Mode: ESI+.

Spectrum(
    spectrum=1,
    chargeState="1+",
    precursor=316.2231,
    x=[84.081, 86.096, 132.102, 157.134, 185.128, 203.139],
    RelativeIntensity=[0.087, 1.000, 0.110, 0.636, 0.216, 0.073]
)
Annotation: Likely formula C15H29N3O4 ([M+H]+, ion C15H30N3O4+). Estimated probability 0.99. Retention 2.7 min.
Peaks:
- 84.081 C5H10N+
- 86.096 C5H12N+
- 132.102 C6H14NO2+
- 157.134 C8H17N2O+
- 185.128 C9H17N2O2+
- 203.139 C9H19N2O3+
Possible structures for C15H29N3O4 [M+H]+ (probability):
- 8% Ala-Ile-Ile, CCC(C)C(NC(=O)C(NC(=O)C(C)N)C(C)CC)C(=O)O
- 6% Ala-Ile-Leu, CCC(C)C(NC(=O)C(C)N)C(=O)NC(CC(C)C)C(=O)O
- 5% Ala-Leu-Ile, CCC(C)C(NC(=O)C(CC(C)C)NC(=O)C(C)N)C(=O)O
- 3% Ala-Leu-Leu, CC(C)CC(NC(=O)C(CC(C)C)NC(=O)C(C)N)C(=O)O
- 78% not listed

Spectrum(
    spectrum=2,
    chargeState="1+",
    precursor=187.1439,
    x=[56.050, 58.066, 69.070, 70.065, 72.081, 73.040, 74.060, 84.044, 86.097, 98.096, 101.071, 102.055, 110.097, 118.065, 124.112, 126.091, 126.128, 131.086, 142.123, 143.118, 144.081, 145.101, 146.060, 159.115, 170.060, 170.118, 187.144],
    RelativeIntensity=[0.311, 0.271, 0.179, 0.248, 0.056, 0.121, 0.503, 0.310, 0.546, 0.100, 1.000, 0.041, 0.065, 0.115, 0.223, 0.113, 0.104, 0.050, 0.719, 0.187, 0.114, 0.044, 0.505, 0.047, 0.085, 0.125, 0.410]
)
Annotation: The ion is C9H19N2O2+. Estimated probability 0.99. Retention 2.8 min.
Peaks:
- 56.050 C3H6N+
- 58.066 C3H8N+
- 69.070 C5H9+
- 70.065 C4H8N+
- 72.081 C4H10N+
- 73.040 C2H5N2O+
- 74.060 C3H8NO+
- 84.044 C4H6NO+
- 86.097 C5H12N+
- 98.096 C6H12N+ (loss of C3H7NO2)
- 101.071 C4H9N2O+ (loss of C5H10O)
- 102.055 C4H8NO2+ (loss of C5H11N)
- 110.097 C7H12N+ (loss of C2H7NO2)
- 124.112 C8H14N+ (loss of CH5NO2)
- 126.091 C7H12NO+ (loss of C2H7NO)
- 126.128 C8H16N+ (loss of CH3NO2)
- 142.123 C8H16NO+ (loss of CH3NO)
- 143.118 C7H15N2O+ (loss of C2H4O)
- 170.118 C9H16NO2+ (loss of NH3)
- 187.144 C9H19N2O2+ precursor

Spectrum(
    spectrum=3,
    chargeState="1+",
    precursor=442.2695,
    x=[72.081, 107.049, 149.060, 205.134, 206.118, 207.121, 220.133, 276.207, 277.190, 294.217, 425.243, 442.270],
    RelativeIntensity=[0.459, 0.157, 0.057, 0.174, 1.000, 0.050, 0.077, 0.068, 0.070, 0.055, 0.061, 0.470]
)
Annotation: Likely formula C25H35N3O4 ([M+H]+, ion C25H36N3O4+). Class: Phenols. Estimated probability 0.97. Retention 2.8 min.
Peaks:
- 72.081 C4H10N+
- 107.049 C7H7O+
- 149.060 C9H9O2+
- 205.134 C12H17N2O+
- 206.118 C12H16NO2+
- 220.133 C13H18NO2+
- 276.207 C16H26N3O+
- 277.190 C16H25N2O2+
- 294.217 C16H28N3O2+
- 425.243 C25H33N2O4+ (loss of NH3)
- 442.270 C25H36N3O4+ precursor
Possible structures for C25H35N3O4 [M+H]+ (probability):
- 17% NCCCCN(CCCNC(=O)CCc1ccc(O)cc1)C(=O)CCc1ccc(O)cc1 (in silico)
- 3% O=C(CCc1ccc(O)cc1)NCCCCNCCCNC(=O)CCc1ccc(O)cc1 (in silico)
- 80% not listed

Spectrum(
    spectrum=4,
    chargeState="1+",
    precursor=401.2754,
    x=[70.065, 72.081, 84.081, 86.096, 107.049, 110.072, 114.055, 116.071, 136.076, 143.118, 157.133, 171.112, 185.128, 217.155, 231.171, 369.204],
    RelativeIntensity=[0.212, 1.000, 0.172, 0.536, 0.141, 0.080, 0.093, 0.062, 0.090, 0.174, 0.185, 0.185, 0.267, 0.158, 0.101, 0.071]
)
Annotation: Likely formula C19H36N4O5 ([M+H]+, ion C19H37N4O5+). Estimated probability 0.98. Retention 2.7 min.
Peaks:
- 70.065 C4H8N+
- 72.081 C4H10N+
- 84.081 C5H10N+
- 86.096 C5H12N+
- 107.049 C7H7O+
- 110.072 C5H8N3+
- 114.055 C5H8NO2+
- 116.071 C5H10NO2+
- 136.076 C8H10NO+
- 143.118 C7H15N2O+
- 157.133 C8H17N2O+
- 171.112 C8H15N2O2+
- 185.128 C9H17N2O2+
- 217.155 C10H21N2O3+
- 231.171 C11H23N2O3+

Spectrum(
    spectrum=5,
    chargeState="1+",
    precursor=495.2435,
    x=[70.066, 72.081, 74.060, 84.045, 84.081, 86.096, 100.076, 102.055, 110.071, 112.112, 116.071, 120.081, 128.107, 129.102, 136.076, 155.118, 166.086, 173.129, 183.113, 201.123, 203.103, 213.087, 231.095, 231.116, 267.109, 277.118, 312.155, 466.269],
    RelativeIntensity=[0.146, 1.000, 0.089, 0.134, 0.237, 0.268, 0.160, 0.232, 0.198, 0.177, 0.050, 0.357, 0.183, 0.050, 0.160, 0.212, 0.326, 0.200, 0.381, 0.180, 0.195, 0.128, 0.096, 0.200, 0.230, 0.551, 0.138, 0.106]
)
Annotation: Likely formula C23H34N4O8 ([M+H]+, ion C23H35N4O8+). Estimated probability 0.98. Retention 2.4 min.
Peaks:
- 70.066 C4H8N+
- 72.081 C4H10N+
- 74.060 C3H8NO+
- 84.045 C4H6NO+
- 84.081 C5H10N+
- 86.096 C5H12N+
- 100.076 C5H10NO+
- 102.055 C4H8NO2+
- 110.071 C5H8N3+
- 112.112 C7H14N+
- 116.071 C5H10NO2+
- 120.081 C8H10N+
- 128.107 C7H14NO+
- 129.102 C6H13N2O+
- 136.076 C8H10NO+
- 155.118 C8H15N2O+
- 166.086 C9H12NO2+
- 173.129 C8H17N2O2+
- 183.113 C9H15N2O2+
- 201.123 C9H17N2O3+
- 203.103 C8H15N2O4+
- 213.087 C9H13N2O4+
- 231.116 C18H15+
- 267.109 C11H15N4O4+
- 277.118 C14H17N2O4+
- 312.155 C14H22N3O5+
Possible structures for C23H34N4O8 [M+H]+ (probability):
- 19% CC(C)C(N)C(=O)NC(C(=O)NC(CCC(=O)O)C(=O)NC(Cc1ccccc1)C(=O)O)C(C)O (in silico)
- 81% not listed

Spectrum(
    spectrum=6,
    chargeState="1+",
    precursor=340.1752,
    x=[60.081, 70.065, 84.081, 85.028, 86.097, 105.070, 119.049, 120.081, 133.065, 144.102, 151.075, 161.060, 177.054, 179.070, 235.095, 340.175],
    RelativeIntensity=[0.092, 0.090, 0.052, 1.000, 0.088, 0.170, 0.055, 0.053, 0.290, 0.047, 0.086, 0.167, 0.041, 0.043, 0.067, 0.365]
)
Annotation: The ion is C17H26NO6+. Class: Fatty Acyls. Estimated probability 1.00. Retention 2.6 min.
Peaks:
- 60.081 C3H10N+
- 70.065 C4H8N+
- 84.081 C5H10N+
- 85.028 C4H5O2+
- 86.097 C5H12N+
- 105.070 C8H9+
- 119.049 C8H7O+
- 120.081 C8H10N+
- 133.065 C9H9O+
- 144.102 C7H14NO2+
- 151.075 C9H11O2+
- 161.060 C10H9O2+
- 177.054 C10H9O3+
- 179.070 C10H11O3+
- 340.175 C17H26NO6+ precursor

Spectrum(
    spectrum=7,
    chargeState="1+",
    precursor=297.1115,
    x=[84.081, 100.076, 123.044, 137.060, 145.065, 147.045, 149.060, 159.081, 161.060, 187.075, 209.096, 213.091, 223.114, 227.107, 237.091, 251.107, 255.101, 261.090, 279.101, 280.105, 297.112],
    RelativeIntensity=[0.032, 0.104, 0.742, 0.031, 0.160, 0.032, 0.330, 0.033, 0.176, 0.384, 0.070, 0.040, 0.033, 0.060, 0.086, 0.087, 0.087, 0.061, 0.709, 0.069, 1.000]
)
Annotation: The ion is C18H17O4+. Estimated probability 1.00. Retention 2.7 min.
Peaks:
- 123.044 C7H7O2+
- 137.060 C8H9O2+
- 145.065 C10H9O+
- 147.045 C9H7O2+
- 149.060 C9H9O2+
- 159.081 C11H11O+
- 161.060 C10H9O2+
- 187.075 C12H11O2+
- 209.096 C15H13O+ (loss of C3H4O3)
- 213.091 C14H13O2+ (loss of C4H4O2)
- 227.107 C15H15O2+ (loss of C3H2O2)
- 237.091 C16H13O2+ (loss of C2H4O2)
- 251.107 C17H15O2+ (loss of CH2O2)
- 255.101 C16H15O3+ (loss of C2H2O)
- 261.090 C18H13O2+ (loss of 2 H2O)
- 279.101 C18H15O3+ (loss of H2O)
- 297.112 C18H17O4+ precursor

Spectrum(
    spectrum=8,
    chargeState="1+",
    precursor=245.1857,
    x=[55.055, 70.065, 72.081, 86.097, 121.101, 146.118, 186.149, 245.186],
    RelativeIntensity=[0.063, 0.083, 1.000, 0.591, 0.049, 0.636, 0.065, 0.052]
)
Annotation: The ion is C12H25N2O3+. Class: Carboxylic acids and derivatives. Estimated probability 1.00. Retention 2.7 min.
Peaks:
- 55.055 C4H7+
- 70.065 C4H8N+
- 72.081 C4H10N+
- 86.097 C5H12N+
- 121.101 C9H13+
- 146.118 C7H16NO2+ (loss of C5H9NO)
- 186.149 C10H20NO2+ (loss of C2H5NO)
- 245.186 C12H25N2O3+ precursor

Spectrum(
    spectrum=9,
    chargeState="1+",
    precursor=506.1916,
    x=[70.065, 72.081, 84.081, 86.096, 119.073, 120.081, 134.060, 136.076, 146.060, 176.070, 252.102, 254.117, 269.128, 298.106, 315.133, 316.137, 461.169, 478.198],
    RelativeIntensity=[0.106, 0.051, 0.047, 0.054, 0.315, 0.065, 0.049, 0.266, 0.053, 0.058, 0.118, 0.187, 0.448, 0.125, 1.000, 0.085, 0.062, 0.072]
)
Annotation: Likely formula C27H27N3O7 ([M+H]+, ion C27H28N3O7+). Class: Carboxylic acids and derivatives. Estimated probability 0.97. Retention 2.5 min.
Peaks:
- 70.065 C4H8N+
- 72.081 C4H10N+
- 84.081 C5H10N+
- 86.096 C5H12N+
- 119.073 C8H9N+•
- 120.081 C8H10N+
- 134.060 C8H8NO+
- 136.076 C8H10NO+
- 146.060 C9H8NO+
- 176.070 C10H10NO2+
- 252.102 C16H14NO2+
- 254.117 C16H16NO2+
- 269.128 C16H17N2O2+
- 298.106 C17H16NO4+
- 315.133 C17H19N2O4+
- 461.169 C26H25N2O6+ (loss of CH3NO)
- 478.198 C26H28N3O6+ (loss of CO)
Possible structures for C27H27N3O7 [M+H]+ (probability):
- 14% NC1Cc2ccc(O)c(c2)Oc2ccc(cc2)CC(C(=O)O)NC(=O)C(Cc2ccc(O)cc2)NC1=O (in silico)
- 3% NC1Cc2ccc(cc2)Oc2cc(ccc2O)CC(C(=O)O)N=C(O)C(Cc2ccc(O)cc2)N=C1O (in silico)
- 83% not listed

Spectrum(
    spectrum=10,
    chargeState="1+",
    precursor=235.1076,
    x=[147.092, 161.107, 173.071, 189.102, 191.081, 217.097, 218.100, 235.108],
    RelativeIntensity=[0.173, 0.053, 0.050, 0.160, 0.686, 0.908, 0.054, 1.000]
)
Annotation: The ion is C12H15N2O3+. Estimated probability 1.00. Retention 2.9 min.
Peaks:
- 147.092 C9H11N2+ (loss of C3H4O3)
- 161.107 C10H13N2+ (loss of C2H2O3)
- 173.071 C10H9N2O+ (loss of C2H6O2)
- 189.102 C11H13N2O+ (loss of CH2O2)
- 191.081 C10H11N2O2+ (loss of C2H4O)
- 217.097 C12H13N2O2+ (loss of H2O)
- 235.108 C12H15N2O3+ precursor

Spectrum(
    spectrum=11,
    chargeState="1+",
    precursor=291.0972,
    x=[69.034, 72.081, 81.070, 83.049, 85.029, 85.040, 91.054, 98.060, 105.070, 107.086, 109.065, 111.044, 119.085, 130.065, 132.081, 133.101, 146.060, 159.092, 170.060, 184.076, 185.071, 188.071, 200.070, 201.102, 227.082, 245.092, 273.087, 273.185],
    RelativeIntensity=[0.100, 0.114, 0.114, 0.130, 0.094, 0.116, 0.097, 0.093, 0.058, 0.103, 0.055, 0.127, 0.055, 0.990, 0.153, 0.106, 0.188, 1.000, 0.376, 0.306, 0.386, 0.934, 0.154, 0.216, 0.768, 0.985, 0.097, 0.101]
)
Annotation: Level 4: C14H14N2O5 | [M+H]+. Retention 2.9 min.
Peaks:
- 69.034 C4H5O+
- 72.081 C4H10N+
- 81.070 C6H9+
- 83.049 C5H7O+
- 85.029 C4H5O2+
- 85.040 C3H5N2O+
- 91.054 C7H7+
- 98.060 C5H8NO+
- 105.070 C8H9+
- 107.086 C8H11+
- 109.065 C7H9O+
- 111.044 C6H7O2+
- 119.085 C9H11+
- 130.065 C9H8N+
- 132.081 C9H10N+
- 133.101 C10H13+
- 146.060 C9H8NO+
- 159.092 C10H11N2+
- 170.060 C11H8NO+
- 184.076 C12H10NO+
- 185.071 C11H9N2O+
- 188.071 C11H10NO2+
- 200.070 C12H10NO2+ (loss of C2H5NO3)
- 201.102 C12H13N2O+ (loss of C2H2O4)
- 227.082 C13H11N2O2+ (loss of CH2O2 + H2O)
- 245.092 C13H13N2O3+ (loss of CH2O2)
- 273.087 C14H13N2O4+ (loss of H2O)

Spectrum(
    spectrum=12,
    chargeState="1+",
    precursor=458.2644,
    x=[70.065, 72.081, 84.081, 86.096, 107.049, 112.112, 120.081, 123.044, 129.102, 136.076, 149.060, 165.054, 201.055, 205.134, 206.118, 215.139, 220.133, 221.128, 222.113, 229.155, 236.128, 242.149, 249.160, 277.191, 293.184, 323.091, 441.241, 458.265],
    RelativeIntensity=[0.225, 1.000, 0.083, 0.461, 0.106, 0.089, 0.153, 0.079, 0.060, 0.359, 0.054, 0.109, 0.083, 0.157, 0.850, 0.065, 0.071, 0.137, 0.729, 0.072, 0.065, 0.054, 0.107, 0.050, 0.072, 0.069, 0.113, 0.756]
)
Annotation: The ion is C25H36N3O5+. Class: Phenols. Estimated probability 1.00. Retention 2.6 min.
Peaks:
- 70.065 C4H8N+
- 72.081 C4H10N+
- 84.081 C5H10N+
- 86.096 C5H12N+
- 107.049 C7H7O+
- 112.112 C7H14N+
- 120.081 C8H10N+
- 123.044 C7H7O2+
- 129.102 C6H13N2O+
- 136.076 C8H10NO+
- 149.060 C9H9O2+
- 165.054 C9H9O3+
- 201.055 C12H9O3+
- 205.134 C12H17N2O+
- 206.118 C12H16NO2+
- 215.139 C10H19N2O3+
- 220.133 C13H18NO2+
- 221.128 C12H17N2O2+
- 222.113 C12H16NO3+
- 229.155 C11H21N2O3+
- 236.128 C13H18NO3+
- 242.149 C11H20N3O3+
- 249.160 C14H21N2O2+
- 277.191 C16H25N2O2+
- 458.265 C25H36N3O5+ precursor

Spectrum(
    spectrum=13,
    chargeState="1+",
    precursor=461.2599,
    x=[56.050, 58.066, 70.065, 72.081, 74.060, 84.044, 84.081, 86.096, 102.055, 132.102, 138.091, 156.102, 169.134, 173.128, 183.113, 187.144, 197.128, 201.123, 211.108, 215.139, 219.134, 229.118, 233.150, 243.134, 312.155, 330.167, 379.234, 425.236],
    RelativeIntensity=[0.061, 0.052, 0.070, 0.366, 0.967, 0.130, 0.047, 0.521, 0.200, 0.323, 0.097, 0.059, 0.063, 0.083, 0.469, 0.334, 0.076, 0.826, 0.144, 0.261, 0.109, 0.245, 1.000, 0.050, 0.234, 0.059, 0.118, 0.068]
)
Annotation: Likely formula C20H36N4O8 ([M+H]+, ion C20H37N4O8+). Estimated probability 0.99. Retention 2.5 min.
Peaks:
- 56.050 C3H6N+
- 58.066 C3H8N+
- 70.065 C4H8N+
- 72.081 C4H10N+
- 74.060 C3H8NO+
- 84.044 C4H6NO+
- 84.081 C5H10N+
- 86.096 C5H12N+
- 102.055 C4H8NO2+
- 132.102 C6H14NO2+
- 138.091 C8H12NO+
- 156.102 C8H14NO2+
- 169.134 C9H17N2O+
- 173.128 C8H17N2O2+
- 183.113 C9H15N2O2+
- 187.144 C9H19N2O2+
- 197.128 C10H17N2O2+
- 201.123 C9H17N2O3+
- 211.108 C10H15N2O3+
- 215.139 C10H19N2O3+
- 219.134 C9H19N2O4+
- 229.118 C10H17N2O4+
- 233.150 C10H21N2O4+
- 243.134 C11H19N2O4+
- 312.155 C14H22N3O5+
Possible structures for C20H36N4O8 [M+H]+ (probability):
- 8% CC(C)CC(NC(=O)C(NC(=O)C(NC(=O)C(N)CCC(=O)O)C(C)C)C(C)O)C(=O)O (in silico)
- 3% CCC(C)C(NC(=O)C(NC(=O)C(NC(=O)C(N)CCC(=O)O)C(C)C)C(C)O)C(=O)O (in silico)
- 89% not listed

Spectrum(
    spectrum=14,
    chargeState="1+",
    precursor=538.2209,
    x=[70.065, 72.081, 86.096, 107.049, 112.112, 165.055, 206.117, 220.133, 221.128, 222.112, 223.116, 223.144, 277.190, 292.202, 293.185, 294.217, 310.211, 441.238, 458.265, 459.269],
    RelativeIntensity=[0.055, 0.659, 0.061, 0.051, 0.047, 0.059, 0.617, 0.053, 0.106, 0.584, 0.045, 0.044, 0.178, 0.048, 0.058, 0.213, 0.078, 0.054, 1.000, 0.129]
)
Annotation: Likely formula C25H35N3O8S ([M+H]+, ion C25H36N3O8S+). Estimated probability 0.94. Retention 2.6 min.
Peaks:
- 70.065 C4H8N+
- 72.081 C4H10N+
- 86.096 C5H12N+
- 107.049 C7H7O+
- 112.112 C7H14N+
- 165.055 C9H9O3+
- 206.117 C12H16NO2+
- 220.133 C13H18NO2+
- 221.128 C12H17N2O2+
- 222.112 C12H16NO3+
- 223.144 C12H19N2O2+
- 277.190 C16H25N2O2+
- 292.202 C16H26N3O2+
- 293.185 C16H25N2O3+
- 294.217 C16H28N3O2+
- 441.238 C25H33N2O5+ (loss of H3NO3S)
- 458.265 C25H36N3O5+ (loss of SO3)

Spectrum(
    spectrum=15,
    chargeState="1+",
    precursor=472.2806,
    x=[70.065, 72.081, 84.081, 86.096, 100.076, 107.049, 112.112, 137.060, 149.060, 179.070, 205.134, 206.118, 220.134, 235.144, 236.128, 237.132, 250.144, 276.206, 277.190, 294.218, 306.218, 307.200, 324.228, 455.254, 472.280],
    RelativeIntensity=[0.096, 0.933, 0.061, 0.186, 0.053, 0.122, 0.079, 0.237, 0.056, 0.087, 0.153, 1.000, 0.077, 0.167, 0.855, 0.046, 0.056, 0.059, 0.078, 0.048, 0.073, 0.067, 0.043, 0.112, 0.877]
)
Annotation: Likely formula C26H37N3O5 ([M+H]+, ion C26H38N3O5+). Class: Phenols. Estimated probability 0.94. Retention 2.9 min.
Peaks:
- 70.065 C4H8N+
- 72.081 C4H10N+
- 84.081 C5H10N+
- 86.096 C5H12N+
- 100.076 C5H10NO+
- 107.049 C7H7O+
- 112.112 C7H14N+
- 137.060 C8H9O2+
- 149.060 C9H9O2+
- 179.070 C10H11O3+
- 205.134 C12H17N2O+
- 206.118 C12H16NO2+
- 220.134 C13H18NO2+
- 235.144 C13H19N2O2+
- 236.128 C13H18NO3+
- 250.144 C14H20NO3+
- 276.206 C16H26N3O+
- 277.190 C16H25N2O2+
- 294.218 C16H28N3O2+
- 306.218 C17H28N3O2+
- 324.228 C17H30N3O3+
- 455.254 C26H35N2O5+ (loss of NH3)
- 472.280 C26H38N3O5+ precursor
Possible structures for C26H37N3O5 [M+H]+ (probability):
- 12% COc1cc(CCC(=O)NCCCN(CCCCN)C(=O)CCc2ccc(O)cc2)ccc1O (in silico)
- 5% COc1cc(CCC(=O)N(CCCCN)CCCNC(=O)CCc2ccc(O)cc2)ccc1O (in silico)
- 83% not listed

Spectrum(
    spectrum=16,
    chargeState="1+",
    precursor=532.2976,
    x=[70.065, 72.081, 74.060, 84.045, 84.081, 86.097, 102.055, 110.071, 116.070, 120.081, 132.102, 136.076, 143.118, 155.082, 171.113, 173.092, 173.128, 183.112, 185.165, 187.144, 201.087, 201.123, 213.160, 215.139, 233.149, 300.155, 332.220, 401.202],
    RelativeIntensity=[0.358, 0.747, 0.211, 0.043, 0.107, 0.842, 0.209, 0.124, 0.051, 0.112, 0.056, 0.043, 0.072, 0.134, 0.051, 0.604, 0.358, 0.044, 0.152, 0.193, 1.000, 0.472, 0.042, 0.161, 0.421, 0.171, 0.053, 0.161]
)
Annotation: Likely formula C23H41N5O9 ([M+H]+, ion C23H42N5O9+). Class: Carboxylic acids and derivatives. Estimated probability 0.99. Retention 2.7 min.
Peaks:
- 70.065 C4H8N+
- 72.081 C4H10N+
- 74.060 C3H8NO+
- 84.045 C4H6NO+
- 84.081 C5H10N+
- 86.097 C5H12N+
- 102.055 C4H8NO2+
- 110.071 C5H8N3+
- 116.070 C5H10NO2+
- 120.081 C8H10N+
- 132.102 C6H14NO2+
- 136.076 C8H10NO+
- 143.118 C7H15N2O+
- 155.082 C7H11N2O2+
- 171.113 C8H15N2O2+
- 173.092 C7H13N2O3+
- 173.128 C8H17N2O2+
- 183.112 C9H15N2O2+
- 185.165 C10H21N2O+
- 187.144 C9H19N2O2+
- 201.087 C8H13N2O4+
- 201.123 C9H17N2O3+
- 213.160 C11H21N2O2+
- 215.139 C10H19N2O3+
- 233.149 C10H21N2O4+
- 300.155 C13H22N3O5+
- 401.202 C17H29N4O7+

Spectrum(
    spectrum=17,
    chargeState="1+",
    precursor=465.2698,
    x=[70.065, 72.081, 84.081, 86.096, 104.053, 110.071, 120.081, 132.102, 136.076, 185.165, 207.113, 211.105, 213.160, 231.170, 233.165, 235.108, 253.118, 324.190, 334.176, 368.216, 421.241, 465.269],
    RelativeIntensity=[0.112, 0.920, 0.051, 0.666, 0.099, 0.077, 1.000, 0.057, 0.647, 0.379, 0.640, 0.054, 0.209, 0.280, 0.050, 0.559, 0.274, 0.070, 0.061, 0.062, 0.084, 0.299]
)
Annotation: Likely formula C23H36N4O6 ([M+H]+, ion C23H37N4O6+). Class: Polypeptides. Estimated probability 0.95. Retention 2.9 min.
Peaks:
- 70.065 C4H8N+
- 72.081 C4H10N+
- 84.081 C5H10N+
- 86.096 C5H12N+
- 110.071 C5H8N3+
- 120.081 C8H10N+
- 132.102 C6H14NO2+
- 136.076 C8H10NO+
- 185.165 C10H21N2O+
- 207.113 C11H15N2O2+
- 213.160 C11H21N2O2+
- 231.170 C11H23N2O3+
- 233.165 C14H21N2O+
- 235.108 C12H15N2O3+
- 253.118 C12H17N2O4+
- 334.176 C17H24N3O4+
- 465.269 C23H37N4O6+ precursor
Possible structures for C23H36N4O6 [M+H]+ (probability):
- 13% CC(C)CC(NC(=O)C(N)C(C)C)C(=O)NC(Cc1ccccc1)C(=O)NC(CO)C(=O)O (in silico)
- 5% CCC(C)C(NC(=O)C(N)C(C)C)C(=O)NC(Cc1ccccc1)C(=O)NC(CO)C(=O)O (in silico)
- 82% not listed

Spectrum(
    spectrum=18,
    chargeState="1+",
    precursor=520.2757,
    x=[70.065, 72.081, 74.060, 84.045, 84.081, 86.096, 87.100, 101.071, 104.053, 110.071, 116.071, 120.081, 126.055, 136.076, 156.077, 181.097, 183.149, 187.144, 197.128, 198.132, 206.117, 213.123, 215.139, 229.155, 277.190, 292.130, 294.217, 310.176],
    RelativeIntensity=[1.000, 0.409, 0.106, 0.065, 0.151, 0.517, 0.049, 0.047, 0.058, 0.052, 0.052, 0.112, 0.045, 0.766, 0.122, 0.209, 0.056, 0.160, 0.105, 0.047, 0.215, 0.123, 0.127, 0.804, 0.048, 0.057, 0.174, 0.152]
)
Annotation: Likely formula C25H37N5O7 ([M+H]+, ion C25H38N5O7+). Estimated probability 0.97. Retention 2.5 min.
Peaks:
- 70.065 C4H8N+
- 72.081 C4H10N+
- 74.060 C3H8NO+
- 84.045 C4H6NO+
- 84.081 C5H10N+
- 86.096 C5H12N+
- 101.071 C4H9N2O+
- 110.071 C5H8N3+
- 116.071 C5H10NO2+
- 120.081 C8H10N+
- 126.055 C6H8NO2+
- 136.076 C8H10NO+
- 156.077 C6H10N3O2+
- 181.097 C9H13N2O2+
- 183.149 C10H19N2O+
- 187.144 C9H19N2O2+
- 197.128 C10H17N2O2+
- 206.117 C12H16NO2+
- 213.123 C10H17N2O3+
- 215.139 C10H19N2O3+
- 229.155 C11H21N2O3+
- 277.190 C16H25N2O2+
- 292.130 C14H18N3O4+
- 294.217 C16H28N3O2+
- 310.176 C15H24N3O4+

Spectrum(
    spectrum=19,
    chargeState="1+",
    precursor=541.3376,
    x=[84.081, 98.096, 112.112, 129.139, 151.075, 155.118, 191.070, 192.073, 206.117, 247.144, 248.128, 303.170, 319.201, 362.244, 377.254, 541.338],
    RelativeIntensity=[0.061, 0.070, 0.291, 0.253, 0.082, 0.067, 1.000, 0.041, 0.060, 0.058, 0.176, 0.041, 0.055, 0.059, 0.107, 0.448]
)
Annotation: Likely formula C30H44N4O5 ([M+H]+, ion C30H45N4O5+). Estimated probability 0.90. Retention 2.6 min.
Peaks:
- 84.081 C5H10N+
- 98.096 C6H12N+
- 112.112 C7H14N+
- 129.139 C7H17N2+
- 151.075 C9H11O2+
- 155.118 C8H15N2O+
- 191.070 C11H11O3+
- 206.117 C12H16NO2+
- 247.144 C14H19N2O2+
- 248.128 C14H18NO3+
- 303.170 C17H23N2O3+
- 319.201 C18H27N2O3+
- 362.244 C20H32N3O3+
- 377.254 C20H33N4O3+
- 541.338 C30H45N4O5+ precursor

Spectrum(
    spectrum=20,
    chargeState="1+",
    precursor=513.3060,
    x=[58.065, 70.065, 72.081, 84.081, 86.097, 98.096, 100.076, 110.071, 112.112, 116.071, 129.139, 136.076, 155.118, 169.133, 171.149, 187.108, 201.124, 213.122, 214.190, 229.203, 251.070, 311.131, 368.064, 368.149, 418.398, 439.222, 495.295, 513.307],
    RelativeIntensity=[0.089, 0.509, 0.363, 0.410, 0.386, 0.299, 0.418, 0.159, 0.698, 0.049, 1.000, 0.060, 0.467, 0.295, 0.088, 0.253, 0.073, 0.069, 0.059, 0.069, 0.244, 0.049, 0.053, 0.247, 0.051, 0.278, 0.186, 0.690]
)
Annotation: The ion is C28H41N4O5+. This ion alone may not settle the call. Estimated probability 0.90. Retention 2.5 min.
Peaks:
- 58.065 C3H8N+
- 70.065 C4H8N+
- 72.081 C4H10N+
- 84.081 C5H10N+
- 86.097 C5H12N+
- 98.096 C6H12N+
- 100.076 C5H10NO+
- 110.071 C5H8N3+
- 112.112 C7H14N+
- 116.071 C5H10NO2+
- 129.139 C7H17N2+
- 136.076 C8H10NO+
- 155.118 C8H15N2O+
- 169.133 C9H17N2O+
- 171.149 C9H19N2O+
- 187.108 C8H15N2O3+
- 201.124 C9H17N2O3+
- 213.122 C10H17N2O3+
- 214.190 C11H24N3O+
- 229.203 C11H25N4O+
- 251.070 C16H11O3+
- 368.149 C21H22NO5+
- 439.222 C25H31N2O5+ (loss of C3H10N2)
- 495.295 C28H39N4O4+ (loss of H2O)
- 513.307 C28H41N4O5+ precursor

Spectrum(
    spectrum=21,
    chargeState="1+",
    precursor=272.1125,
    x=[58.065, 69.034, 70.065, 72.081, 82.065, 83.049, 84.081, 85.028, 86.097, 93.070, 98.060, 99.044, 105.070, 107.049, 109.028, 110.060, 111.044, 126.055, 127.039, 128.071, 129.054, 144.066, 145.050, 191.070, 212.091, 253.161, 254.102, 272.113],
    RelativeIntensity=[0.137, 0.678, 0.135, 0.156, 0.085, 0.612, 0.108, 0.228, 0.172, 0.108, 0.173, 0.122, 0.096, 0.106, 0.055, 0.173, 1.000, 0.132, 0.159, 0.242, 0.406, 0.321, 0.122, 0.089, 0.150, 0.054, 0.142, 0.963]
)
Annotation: The ion is C12H18NO6+. Estimated probability 0.98. Retention 2.6 min.
Peaks:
- 58.065 C3H8N+
- 69.034 C4H5O+
- 70.065 C4H8N+
- 72.081 C4H10N+
- 82.065 C5H8N+
- 83.049 C5H7O+
- 84.081 C5H10N+
- 85.028 C4H5O2+
- 86.097 C5H12N+
- 93.070 C7H9+
- 98.060 C5H8NO+
- 99.044 C5H7O2+
- 105.070 C8H9+
- 107.049 C7H7O+
- 109.028 C6H5O2+
- 110.060 C6H8NO+
- 111.044 C6H7O2+
- 126.055 C6H8NO2+
- 127.039 C6H7O3+
- 128.071 C6H10NO2+
- 129.054 C6H9O3+
- 144.066 C6H10NO3+
- 145.050 C6H9O4+
- 191.070 C11H11O3+ (loss of CH7NO3)
- 212.091 C10H14NO4+ (loss of C2H4O2)
- 254.102 C12H16NO5+ (loss of H2O)
- 272.113 C12H18NO6+ precursor

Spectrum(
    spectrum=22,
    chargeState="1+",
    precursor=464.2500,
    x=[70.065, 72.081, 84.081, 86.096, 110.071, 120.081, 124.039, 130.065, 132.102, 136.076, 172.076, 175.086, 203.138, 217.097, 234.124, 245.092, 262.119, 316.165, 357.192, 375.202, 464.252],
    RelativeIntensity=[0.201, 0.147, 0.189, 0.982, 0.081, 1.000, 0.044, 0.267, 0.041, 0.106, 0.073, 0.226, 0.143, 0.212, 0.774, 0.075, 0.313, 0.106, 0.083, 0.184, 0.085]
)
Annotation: Likely formula C22H33N5O6 ([M+H]+, ion C22H34N5O6+). Class: Polypeptides. Estimated probability 0.96. Retention 2.8 min.
Peaks:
- 70.065 C4H8N+
- 72.081 C4H10N+
- 84.081 C5H10N+
- 86.096 C5H12N+
- 110.071 C5H8N3+
- 120.081 C8H10N+
- 124.039 C6H6NO2+
- 130.065 C9H8N+
- 132.102 C6H14NO2+
- 136.076 C8H10NO+
- 172.076 C11H10NO+
- 175.086 C10H11N2O+
- 203.138 C9H19N2O3+
- 217.097 C12H13N2O2+
- 234.124 C12H16N3O2+
- 245.092 C13H13N2O3+
- 262.119 C13H16N3O3+
- 316.165 C17H22N3O3+
- 357.192 C19H25N4O3+
- 375.202 C19H27N4O4+ (loss of C3H7NO2)
- 464.252 C22H34N5O6+ precursor
Possible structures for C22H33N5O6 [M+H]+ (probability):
- 12% CC(C)CC(NC(=O)C(Cc1ccccc1)NC(=O)C(N)CC(N)=O)C(=O)NC(C)C(=O)O (in silico)
- 6% CCC(C)C(NC(=O)C(Cc1ccccc1)NC(=O)C(N)CC(N)=O)C(=O)NC(C)C(=O)O (in silico)
- 82% not listed

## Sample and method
Species: Homo sapiens
Instrument: Q Exactive
Preparation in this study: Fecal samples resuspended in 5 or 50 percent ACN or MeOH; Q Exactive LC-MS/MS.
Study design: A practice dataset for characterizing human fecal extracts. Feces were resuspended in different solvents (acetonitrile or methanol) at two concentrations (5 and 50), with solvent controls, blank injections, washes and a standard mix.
This injection: material: feces; extract: 50% methanol
Dataset: Fecal characterization test dataset
Repository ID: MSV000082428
